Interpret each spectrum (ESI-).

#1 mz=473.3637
473.366:100 "precursor"
429.338:3 "C28H45O3- loss of C2H4O"
139.040:3 "C7H7O3-"
87.009:2 "C3H3O3-"
413.307:1 "C27H41O3- loss of C3H8O"
427.360:1
430.344:1
71.050:1 "C4H7O-"
89.025:1 "C3H5O3-"
57.035:1 "C3H5O-"
153.056:1 "C8H9O3-"
The ion is C30H49O4-. Collision energy 27.5.

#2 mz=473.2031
473.203:100 "precursor"
169.014:17 "C7H5O5-"
123.009:17
125.025:14 "C6H5O3-"
151.004:12
139.004:6
168.006:4 "C7H4O5-•"
140.012:4 "C6H4O4-•"
59.014:4 "C2H3O2-"
107.014:4
95.014:3 "C5H3O2-"
71.014:3 "C3H3O2-"
101.024:3 "C4H5O3-"
85.030:2 "C4H5O2-"
141.020:2 "C6H5O4-"
111.009:2 "C5H3O3-"
113.025:2 "C5H5O3-"
179.108:2 "C11H15O2-"
83.014:1 "C4H3O2-"
73.029:1 "C3H5O2-"
124.016:1
136.988:1
67.019:1 "C4H3O-"
429.176:1
127.004:1 "C5H3O4-"
267.072:1 "C9H15O9-"
72.993:1 "C2HO3-"
79.019:1 "C5H3O-"
Formula C22H34O11 ([M-H]-), rings plus double bonds: 6. No structure assigned. Collision energy 27.5.

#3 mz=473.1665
473.166:100 "precursor"
59.014:38 "C2H3O2-"
89.024:23 "C3H5O3-"
321.156:21 "C14H25O8-"
71.014:20 "C3H3O2-"
123.009:16
125.024:14 "C6H5O3-"
101.024:14 "C4H5O3-"
169.014:12 "C7H5O5-"
151.004:9
113.025:7 "C5H5O3-"
119.035:7 "C4H7O4-"
141.092:7 "C8H13O2-"
293.088:6 "C11H17O9-"
119.050:5 "C8H7O-"
139.004:5
149.045:4 "C5H9O5-"
85.029:4 "C4H5O2-"
99.009:4 "C4H3O3-"
159.103:4 "C8H15O3-"
271.046:3 "C11H11O8-"
95.014:3 "C5H3O2-"
107.014:3
211.024:3 "C9H7O6-"
168.006:3
141.019:2 "C6H5O4-"
131.035:2 "C5H7O4-"
140.012:2
The ion is C21H29O12-. Collision energy 27.5.

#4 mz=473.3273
473.327:100 "precursor"
395.297:2 "C27H39O2- loss of C2H6O3"
407.295:1 "C28H39O2- loss of CH6O3"
61.988:1
125.024:1 "C6H5O3-"
153.056:1 "C8H9O3-"
365.284:1
367.301:1 "C26H39O-"
The ion is C29H45O5-. Collision energy 27.5.

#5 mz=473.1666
429.177:100 "C20H29O10- loss of CO2"
249.062:82 "C9H13O8-"
179.108:61 "C11H15O2-"
59.014:59 "C2H3O2-"
71.014:50 "C3H3O2-"
113.025:48 "C5H5O3-"
85.030:47 "C4H5O2-"
169.014:45 "C7H5O5-"
123.009:42
75.009:38 "C2H3O3-"
267.072:35 "C9H15O9-"
125.025:34 "C6H5O3-"
151.004:31
99.009:26 "C4H3O3-"
89.024:21 "C3H5O3-"
87.009:18 "C3H3O3-"
135.118:18 "C10H15-"
139.004:16
95.014:14 "C5H3O2-"
430.180:13
101.024:12 "C4H5O3-"
73.030:12 "C3H5O2-"
140.012:12 "C6H4O4-•"
72.993:10 "C2HO3-"
111.009:9 "C5H3O3-"
107.014:9
231.050:9
168.006:8
Ion C21H29O12-, likely [M-H]- of C21H30O12; structure open. Collision energy 27.5.

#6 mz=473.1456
327.087:100 "C18H15O6-"
311.056:53 "C17H11O6-"
283.061:46 "C16H11O5-"
312.064:46 "C17H12O6-•"
255.066:35 "C15H11O4-"
473.147:23 "precursor"
326.080:19 "C18H14O6-•"
328.091:12
284.067:8
313.069:4
123.046:3
256.070:3
59.013:3
269.045:3
241.051:3
133.029:2
239.071:2
Ion C24H25O10-, likely [M-H]- of C24H26O10; structure open. Class: Flavonoids. Collision energy 27.5.

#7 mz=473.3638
473.364:100 "precursor"
413.343:5 "C28H45O2- loss of C2H4O2"
71.050:2 "C4H7O-"
409.346:1
125.025:1 "C6H5O3-"
411.328:1 "C28H43O2- loss of C2H6O2"
153.056:1 "C8H9O3-"
57.035:1 "C3H5O-"
The ion is C30H49O4-. Class: Prenol lipids. Collision energy 27.5.

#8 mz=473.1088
183.030:100 "C8H7O5-"
169.014:59 "C7H5O5-"
125.025:49 "C6H5O3-"
301.000:37
69.952:35
123.009:34
59.014:26 "C2H3O2-"
275.020:25 "C13H7O7-"
71.014:24 "C3H3O2-"
271.046:22 "C11H11O8-"
150.032:22 "C8H6O3-•"
165.055:21 "C9H9O3-"
161.024:20 "C9H5O3-"
211.025:17 "C9H7O6-"
245.010:17
139.004:17
145.029:15 "C9H5O2-"
95.014:14 "C5H3O2-"
101.025:14 "C4H5O3-"
151.004:13
313.056:12 "C13H13O9-"
173.025:12
195.067:12 "C10H11O4-"
111.009:12 "C5H3O3-"
140.011:12 "C6H4O4-•"
273.004:11
235.060:11
229.015:10
Tentative composition C23H21O11-. Collision energy 27.5.

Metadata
Study organism: Syzygium hancei
Acquired on: Q Exactive
Project: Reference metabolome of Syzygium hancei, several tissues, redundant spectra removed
